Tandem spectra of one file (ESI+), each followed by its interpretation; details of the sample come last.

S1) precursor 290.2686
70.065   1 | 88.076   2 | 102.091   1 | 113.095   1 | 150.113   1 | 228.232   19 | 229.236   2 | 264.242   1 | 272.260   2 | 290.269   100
Likely formula C16H35NO3 ([M+H]+, ion C16H36NO3+). Retention time: 15.5 min.
Peak assignments: 290.269 = precursor; 272.260 = C16H34NO2+ loss of H2O; 228.232 = C14H30NO+ loss of C2H6O2; 88.076 = C4H10NO+
Structure candidates for C16H35NO3 [M+H]+, most likely first: 0.23 N,N-bis(2-hydroxyethyl)dodecan-1-amine oxide, CCCCCCCCCCCC[N+]([O-])(CCO)CCO; 0.21 2-[decyl-[2-(2-hydroxyethoxy)ethyl]amino]ethanol, CCCCCCCCCCN(CCO)CCOCCO; 0.05 1-[bis(2-hydroxyethyl)amino]dodecan-2-ol, CCCCCCCCCCC(O)CN(CCO)CCO; 0.51 something else

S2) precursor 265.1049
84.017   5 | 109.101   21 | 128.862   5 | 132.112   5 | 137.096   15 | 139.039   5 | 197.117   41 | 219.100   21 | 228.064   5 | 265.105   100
The ion is C12H18NaO5+. Another ion of the same compound would help confirm this. Retention time: 14.7 min.
Peak assignments: 265.105 = precursor; 219.100 = C11H16NaO3+ loss of CH2O2; 197.117 = C11H17O3+ loss of CHNaO2; 139.039 = C7H7O3+; 137.096 = C9H13O+; 109.101 = C8H13+

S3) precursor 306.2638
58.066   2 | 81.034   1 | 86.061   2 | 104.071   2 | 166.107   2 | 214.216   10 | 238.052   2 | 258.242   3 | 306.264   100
The ion is C16H36NO4+. Retention time: 15.9 min.
Peak assignments: 306.264 = precursor; 258.242 = C15H32NO2+ loss of CH4O2; 214.216 = C13H28NO+ loss of C3H8O3; 166.107 = C6H16NO4+; 104.071 = C4H10NO2+; 86.061 = C4H8NO+; 81.034 = C5H5O+; 58.066 = C3H8N+
Structure candidates, most likely first: 0.09 CCCCCCCCCC[N+](CO)(CCO)CC(O)CO as [M]+ (in silico); 0.08 CCCCCCCCCC[N+](CCO)(CCO)CC(O)O as [M]+ (in silico); 0.03 3-[decyl(2,3-dihydroxypropyl)amino]propane-1,2-diol, CCCCCCCCCCN(CC(O)CO)CC(O)CO as [M+H]+; 0.80 something else

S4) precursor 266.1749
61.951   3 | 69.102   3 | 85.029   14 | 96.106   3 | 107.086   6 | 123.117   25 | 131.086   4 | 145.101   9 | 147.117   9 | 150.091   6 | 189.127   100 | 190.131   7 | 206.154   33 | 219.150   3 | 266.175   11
The ion is C15H24NO3+. Retention time: 15.9 min.
Peak assignments: 266.175 = precursor; 206.154 = C13H20NO+ loss of C2H4O2; 189.127 = C13H17O+ loss of C2H7NO2; 150.091 = C9H12NO+; 147.117 = C11H15+; 145.101 = C11H13+; 123.117 = C9H15+; 107.086 = C8H11+; 85.029 = C4H5O2+

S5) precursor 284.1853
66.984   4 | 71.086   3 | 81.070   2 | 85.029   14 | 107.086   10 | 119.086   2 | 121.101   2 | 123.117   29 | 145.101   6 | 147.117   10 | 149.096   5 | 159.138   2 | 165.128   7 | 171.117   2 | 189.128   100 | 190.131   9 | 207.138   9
Likely formula C15H22O4 ([M+NH4]+, ion C15H26NO4+). Likely class: Prenol lipids. Retention time: 15.9 min.
Peak assignments: 207.138 = C13H19O2+ loss of C2H7NO2; 189.128 = C13H17O+ loss of C2H9NO3; 165.128 = C11H17O+; 149.096 = C10H13O+; 147.117 = C11H15+; 145.101 = C11H13+; 123.117 = C9H15+; 107.086 = C8H11+; 85.029 = C4H5O2+

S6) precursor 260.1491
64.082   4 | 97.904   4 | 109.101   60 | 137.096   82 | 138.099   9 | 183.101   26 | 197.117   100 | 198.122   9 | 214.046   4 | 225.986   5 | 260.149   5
Likely formula C12H18O5 ([M+NH4]+, ion C12H22NO5+). Retention time: 14.6 min.
Peak assignments: 260.149 = precursor; 197.117 = C11H17O3+ loss of CH5NO2; 183.101 = C10H15O3+ loss of C2H7NO2; 137.096 = C9H13O+; 109.101 = C8H13+

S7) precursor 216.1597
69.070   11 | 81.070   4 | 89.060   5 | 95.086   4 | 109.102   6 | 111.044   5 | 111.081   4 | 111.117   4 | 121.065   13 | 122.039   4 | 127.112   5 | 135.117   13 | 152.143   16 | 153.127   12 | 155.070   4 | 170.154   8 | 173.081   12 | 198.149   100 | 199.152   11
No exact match. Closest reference: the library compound, CCCC(C)CC(CN)CC(=O)O ([M+H]+ 188.1645), shifted by +27.9949 (+CO). Likely C11H21NO3, observed as [M+H]+. The link is tentative. Retention time: 15.0 min.
Peak assignments: 198.149 = C11H20NO2+ loss of H2O; 170.154 = C10H20NO+ loss of CH2O2; 153.127 = C10H17O+ loss of CH5NO2; 152.143 = C10H18N+ loss of CH2O2 + H2O; 135.117 = C10H15+ loss of CH7NO3; 121.065 = C8H9O+ loss of C3H13NO2; 111.117 = C8H15+; 111.081 = C7H11O+; 111.044 = C6H7O2+; 109.102 = C8H13+; 95.086 = C7H11+; 81.070 = C6H9+; 69.070 = C5H9+

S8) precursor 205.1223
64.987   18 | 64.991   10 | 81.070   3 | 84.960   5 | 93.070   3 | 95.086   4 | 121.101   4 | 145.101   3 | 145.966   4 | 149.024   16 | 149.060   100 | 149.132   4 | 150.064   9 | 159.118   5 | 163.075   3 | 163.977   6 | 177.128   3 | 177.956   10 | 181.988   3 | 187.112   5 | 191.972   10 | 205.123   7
The ion is C13H17O2+. Retention time: 16.4 min.
Peak assignments: 205.123 = precursor; 187.112 = C13H15O+ loss of H2O; 159.118 = C12H15+ loss of CH2O2; 149.132 = C11H17+ loss of C2O2; 149.060 = C9H9O2+ loss of C4H8; 95.086 = C7H11+

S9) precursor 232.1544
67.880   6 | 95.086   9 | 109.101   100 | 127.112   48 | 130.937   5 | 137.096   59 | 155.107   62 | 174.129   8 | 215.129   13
The ion is C11H22NO4+. Retention time: 14.3 min.
Peak assignments: 215.129 = C11H19O4+ loss of NH3; 155.107 = C9H15O2+ loss of C2H7NO2; 137.096 = C9H13O+ loss of C2H9NO3; 127.112 = C8H15O+; 109.101 = C8H13+; 95.086 = C7H11+

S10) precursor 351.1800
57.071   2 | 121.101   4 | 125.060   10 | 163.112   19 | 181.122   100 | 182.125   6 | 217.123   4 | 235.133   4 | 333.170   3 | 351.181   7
Best ion formula, uncertain: C19H27O6+. Retention time: 15.5 min.
Peak assignments: 351.181 = precursor; 235.133 = C14H19O3+; 217.123 = C14H17O2+; 181.122 = C11H17O2+; 163.112 = C11H15O+; 125.060 = C7H9O2+
Structure candidates for C19H26O6 [M+H]+, most likely first: 0.24 CC(=CC=C(O)C(=O)O)C(=O)CCC1C(=O)CCC2(C)C(O)CCC12; 0.76 something else

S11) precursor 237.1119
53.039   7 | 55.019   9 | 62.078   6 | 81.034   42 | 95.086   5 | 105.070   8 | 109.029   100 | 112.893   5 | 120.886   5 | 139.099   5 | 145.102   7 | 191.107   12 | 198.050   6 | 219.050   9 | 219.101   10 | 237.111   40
The ion is C13H17O4+. Retention time: 15.2 min.
Peak assignments: 237.111 = precursor; 219.101 = C13H15O3+ loss of H2O; 191.107 = C12H15O2+ loss of CH2O2; 145.102 = C11H13+ loss of C2H4O4; 109.029 = C6H5O2+; 105.070 = C8H9+; 95.086 = C7H11+; 81.034 = C5H5O+; 55.019 = C3H3O+; 53.039 = C4H5+
Structure candidates for C13H16O4 [M+H]+, most likely first: 0.09 O=Cc1ccc(COC(=O)C2CCCCC2)o1 (in silico); 0.04 [5-[(5-ethylfuran-2-yl)methoxymethyl]furan-2-yl]methanol, CCc1ccc(COCc2ccc(CO)o2)o1; 0.87 something else

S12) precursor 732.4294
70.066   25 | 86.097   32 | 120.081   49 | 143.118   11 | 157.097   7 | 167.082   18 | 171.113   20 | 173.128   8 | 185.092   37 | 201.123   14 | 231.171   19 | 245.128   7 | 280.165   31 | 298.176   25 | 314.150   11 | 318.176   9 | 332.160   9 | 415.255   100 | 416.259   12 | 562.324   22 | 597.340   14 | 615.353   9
Likely formula C36H57N7O9 ([M+H]+, ion C36H58N7O9+). Retention time: 14.5 min.
Peak assignments: 597.340 = C31H45N6O6+; 562.324 = C28H44N5O7+; 415.255 = C19H35N4O6+; 332.160 = C17H22N3O4+; 314.150 = C17H20N3O3+; 298.176 = C14H24N3O4+; 280.165 = C14H22N3O3+; 245.128 = C14H17N2O2+; 231.171 = C11H23N2O3+; 201.123 = C9H17N2O3+; 185.092 = C8H13N2O3+; 173.128 = C8H17N2O2+; 171.113 = C8H15N2O2+; 167.082 = C8H11N2O2+; 157.097 = C7H13N2O2+; 143.118 = C7H15N2O+; 120.081 = C8H10N+; 86.097 = C5H12N+; 70.066 = C4H8N+

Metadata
Organism: Pavona decussata
MS platform: ThermoTM Q-ExactiveTM mass spectrometer
Preparation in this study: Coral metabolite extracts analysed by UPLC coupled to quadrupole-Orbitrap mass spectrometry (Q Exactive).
Sample metadata: material: coral
Project: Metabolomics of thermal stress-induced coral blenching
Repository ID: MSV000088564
